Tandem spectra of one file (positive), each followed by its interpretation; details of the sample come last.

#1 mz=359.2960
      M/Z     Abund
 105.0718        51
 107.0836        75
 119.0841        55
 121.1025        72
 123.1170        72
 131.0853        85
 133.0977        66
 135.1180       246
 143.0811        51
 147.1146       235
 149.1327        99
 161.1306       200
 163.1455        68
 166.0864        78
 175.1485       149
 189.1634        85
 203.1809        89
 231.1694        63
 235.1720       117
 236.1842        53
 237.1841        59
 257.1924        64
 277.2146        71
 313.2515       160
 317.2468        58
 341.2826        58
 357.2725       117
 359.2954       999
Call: Composition C24H39O2+; not identified further. RT = 681 s.
Peak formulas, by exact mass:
- 105.0718 C8H9+
- 119.0841 C9H11+
- 121.1025 C9H13+
- 123.1170 C9H15+
- 131.0853 C10H11+
- 135.1180 C10H15+
- 149.1327 C11H17+
- 161.1306 C12H17+
- 175.1485 C13H19+
- 189.1634 C14H21+
- 203.1809 C15H23+
- 235.1720 C15H23O2+
- 237.1841 C15H25O2+
- 257.1924 C18H25O+
- 277.2146 C18H29O2+ (loss of C6H10)
- 313.2515 C22H33O+ (loss of C2H6O)
- 317.2468 C21H33O2+ (loss of C3H6)
- 341.2826 C24H37O+ (loss of H2O)
- 359.2954 C24H39O2+ precursor

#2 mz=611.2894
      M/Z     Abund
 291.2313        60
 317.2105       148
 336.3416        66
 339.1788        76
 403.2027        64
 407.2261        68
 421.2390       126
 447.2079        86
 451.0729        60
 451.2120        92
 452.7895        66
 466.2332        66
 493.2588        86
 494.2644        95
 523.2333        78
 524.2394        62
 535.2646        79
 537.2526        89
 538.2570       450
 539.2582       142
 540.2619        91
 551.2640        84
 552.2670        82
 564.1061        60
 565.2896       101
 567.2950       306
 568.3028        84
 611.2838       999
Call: Likely formula C35H38N4O6 ([M+H]+, ion C35H39N4O6+). RT = 417 s.
Peak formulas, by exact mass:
- 523.2333 C31H31N4O4+ (loss of C4H8O2)
- 537.2526 C32H33N4O4+ (loss of C3H6O2)
- 538.2570 C34H36NO5+ (loss of CH3N3O)
- 551.2640 C33H35N4O4+ (loss of C2H4O2)
- 567.2950 C34H39N4O4+ (loss of CO2)
- 611.2838 C35H39N4O6+ precursor

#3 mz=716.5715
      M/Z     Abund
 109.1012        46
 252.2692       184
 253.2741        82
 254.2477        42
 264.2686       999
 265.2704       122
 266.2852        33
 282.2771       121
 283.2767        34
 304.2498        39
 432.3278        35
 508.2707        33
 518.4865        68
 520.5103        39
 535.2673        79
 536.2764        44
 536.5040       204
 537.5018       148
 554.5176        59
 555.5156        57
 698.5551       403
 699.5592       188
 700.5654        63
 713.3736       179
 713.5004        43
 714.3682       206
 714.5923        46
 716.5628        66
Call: Likely formula C40H77NO9 ([M+H]+, ion C40H78NO9+). RT = 700 s.
Peak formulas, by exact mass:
- 109.1012 C8H13+
- 252.2692 C17H34N+
- 254.2477 C16H32NO+
- 264.2686 C18H34N+
- 282.2771 C18H36NO+
- 536.5040 C34H66NO3+
- 537.5018 C38H65O+
- 554.5176 C34H68NO4+
- 555.5156 C38H67O2+
- 698.5551 C40H76NO8+ (loss of H2O)
- 716.5628 C40H78NO9+ precursor

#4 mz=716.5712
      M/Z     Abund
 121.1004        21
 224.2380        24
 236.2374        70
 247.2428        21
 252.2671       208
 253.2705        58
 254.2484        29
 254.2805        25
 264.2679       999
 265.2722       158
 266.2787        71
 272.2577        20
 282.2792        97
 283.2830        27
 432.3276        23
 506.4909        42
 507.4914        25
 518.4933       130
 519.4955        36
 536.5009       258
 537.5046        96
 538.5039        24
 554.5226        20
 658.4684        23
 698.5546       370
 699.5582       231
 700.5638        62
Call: Likely formula C40H77NO9 ([M+H]+, ion C40H78NO9+). RT = 735 s.
Peak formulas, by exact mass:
- 236.2374 C16H30N+
- 252.2671 C17H34N+
- 264.2679 C18H34N+
- 282.2792 C18H36NO+
- 506.4909 C33H64NO2+
- 518.4933 C34H64NO2+
- 536.5009 C34H66NO3+
- 698.5546 C40H76NO8+ (loss of H2O)

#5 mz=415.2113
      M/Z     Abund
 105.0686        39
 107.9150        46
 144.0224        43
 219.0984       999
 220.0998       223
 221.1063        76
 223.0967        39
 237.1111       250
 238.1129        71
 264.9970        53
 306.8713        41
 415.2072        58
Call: Composition C22H32NaO6+; not identified further. RT = 209 s.
Peak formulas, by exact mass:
- 219.0984 C11H16NaO3+
- 415.2072 C22H32NaO6+ precursor

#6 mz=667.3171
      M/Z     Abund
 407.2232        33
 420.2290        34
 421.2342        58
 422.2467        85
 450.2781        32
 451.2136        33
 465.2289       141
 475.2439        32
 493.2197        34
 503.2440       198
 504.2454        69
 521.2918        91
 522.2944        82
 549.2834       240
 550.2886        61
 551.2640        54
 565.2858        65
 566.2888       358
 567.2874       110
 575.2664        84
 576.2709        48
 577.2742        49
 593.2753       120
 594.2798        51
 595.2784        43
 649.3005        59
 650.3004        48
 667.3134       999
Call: Likely formula C38H42N4O7 ([M+H]+, ion C38H43N4O7+). RT = 670 s.
Peak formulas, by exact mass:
- 551.2640 C33H35N4O4+
- 575.2664 C35H35N4O4+ (loss of C3H8O3)
- 577.2742 C36H37N2O5+ (loss of C2H6N2O2)
- 593.2753 C35H37N4O5+ (loss of C3H6O2)
- 595.2784 C36H39N2O6+ (loss of C2H4N2O)
- 649.3005 C38H41N4O6+ (loss of H2O)
- 667.3134 C38H43N4O7+ precursor
Ranked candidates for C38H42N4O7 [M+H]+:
- C=Cc1c(C)c2cc3nc(c4c5nc(cc6[nH]c(cc1[nH]2)c(C)c6CC)C(C)=C5C(=O)OC4(O)C(=O)OCC)C(CCC(=O)OCC)C3C 0.44
- COC(=O)CCC1=C(C)C2=NC1=CC1=NC(=Cc3[nH]c(c(=C(C)O)c3C)=CC3=NC(=C2)C(CCC(=O)OC)=C3C)C(C)=C1CCC(=O)OC 0.06
- CCOC(=O)CC(O)=c1c(C)c2[nH]c1=CC1=NC(=CC3=NC(=CC4=NC(=C2)C(C)=C4CCC(=O)OC)C(CCC(=O)OC)=C3C)C(C)=C1C 0.04
- not listed 0.46

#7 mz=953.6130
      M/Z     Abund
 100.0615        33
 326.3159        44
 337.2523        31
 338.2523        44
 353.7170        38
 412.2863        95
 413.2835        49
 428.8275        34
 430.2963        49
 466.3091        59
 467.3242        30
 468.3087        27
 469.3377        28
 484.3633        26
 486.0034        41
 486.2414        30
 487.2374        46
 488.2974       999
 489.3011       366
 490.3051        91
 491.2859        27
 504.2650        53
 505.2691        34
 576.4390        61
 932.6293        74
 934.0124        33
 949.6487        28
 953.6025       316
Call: Composition C52H86N2NaO12+; not identified further. Class: Steroids and steroid derivatives. RT = 249 s.
Peak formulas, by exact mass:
- 338.2523 C16H36NO6+
- 953.6025 C52H86N2NaO12+ precursor

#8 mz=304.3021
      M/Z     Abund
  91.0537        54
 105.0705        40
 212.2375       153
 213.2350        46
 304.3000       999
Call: [M]+ of C21H38N: Benzododecinium, CCCCCCCCCCCC[N+](C)(C)Cc1ccccc1, or an isomer much like it. Class: Benzene and substituted derivatives. RT = 824 s.
Peak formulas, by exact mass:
- 91.0537 C7H7+
- 105.0705 C8H9+
- 212.2375 C14H30N+ (loss of C7H8)
- 304.3000 C21H38N+ precursor
Ranked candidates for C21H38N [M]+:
- Benzododecinium, CCCCCCCCCCCC[N+](C)(C)Cc1ccccc1 0.96
- not listed 0.04

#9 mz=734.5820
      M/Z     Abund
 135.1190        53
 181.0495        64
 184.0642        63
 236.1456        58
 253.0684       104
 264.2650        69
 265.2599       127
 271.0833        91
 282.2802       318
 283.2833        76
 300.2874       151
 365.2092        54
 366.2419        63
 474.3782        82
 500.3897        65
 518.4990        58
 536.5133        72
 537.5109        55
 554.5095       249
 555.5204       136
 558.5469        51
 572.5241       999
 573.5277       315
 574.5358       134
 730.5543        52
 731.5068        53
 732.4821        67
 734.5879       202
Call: Likely formula C40H79NO10 ([M+H]+, ion C40H80NO10+). RT = 702 s.
Peak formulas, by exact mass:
- 181.0495 C9H9O4+
- 236.1456 C17H18N+
- 253.0684 C12H13O6+
- 271.0833 C12H15O7+
- 282.2802 C18H36NO+
- 300.2874 C18H38NO2+
- 365.2092 C24H29O3+
- 366.2419 C24H32NO2+
- 474.3782 C26H52NO6+
- 500.3897 C28H54NO6+
- 536.5133 C38H66N+
- 554.5095 C34H68NO4+
- 558.5469 C34H72NO4+
- 572.5241 C34H70NO5+
- 574.5358 C34H72NO5+

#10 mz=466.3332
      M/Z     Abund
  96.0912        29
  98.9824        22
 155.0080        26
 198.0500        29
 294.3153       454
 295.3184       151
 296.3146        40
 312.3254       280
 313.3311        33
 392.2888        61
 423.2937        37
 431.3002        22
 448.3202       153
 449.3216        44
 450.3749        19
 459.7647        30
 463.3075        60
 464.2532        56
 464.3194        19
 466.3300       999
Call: Likely formula C23H48NO6P ([M+H]+, ion C23H49NO6P+). Class: Glycerophospholipids. RT = 497 s.
Peak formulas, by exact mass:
- 98.9824 H4O4P+
- 294.3153 C20H40N+
- 312.3254 C20H42NO+
- 392.2888 C20H43NO4P+ (loss of C3H6O2)
- 448.3202 C23H47NO5P+ (loss of H2O)
- 466.3300 C23H49NO6P+ precursor
Ranked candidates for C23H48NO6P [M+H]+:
- CCCCCCCCC=CCCCCCCCCNCCOP(=O)(O)OCC(O)CO (in silico) 0.09
- not listed 0.91

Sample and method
Sample origin: Cyanobacteria
Instrument: maXis
Study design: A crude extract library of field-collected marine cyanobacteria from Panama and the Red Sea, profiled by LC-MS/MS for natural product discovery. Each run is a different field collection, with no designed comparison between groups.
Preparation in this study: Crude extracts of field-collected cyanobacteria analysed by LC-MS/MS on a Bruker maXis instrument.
Method: maXis LC-MS/MS
Material: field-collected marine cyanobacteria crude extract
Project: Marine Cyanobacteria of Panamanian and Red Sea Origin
Tags: cyanobacteria
